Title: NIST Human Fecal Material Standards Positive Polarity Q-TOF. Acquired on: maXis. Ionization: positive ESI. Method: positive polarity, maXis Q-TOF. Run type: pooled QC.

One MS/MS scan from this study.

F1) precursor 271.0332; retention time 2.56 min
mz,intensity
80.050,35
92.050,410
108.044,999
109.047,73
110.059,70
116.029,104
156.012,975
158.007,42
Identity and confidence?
sulfamethizole, C9H10N4O2S2, [M+H]+, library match (level 2). SMILES Cc1nnc(NS(=O)(=O)c2ccc(N)cc2)s1. Belongs to Benzene and substituted derivatives.
Annotated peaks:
- 92.050 = C6H6N+ from *c1ccc(N)cc1
- 108.044 = C6H6NO+
- 110.059 = C6H8NO+
- 156.012 = C6H6NO2S+ from *S(=O)(=O)c1ccc(N)cc1
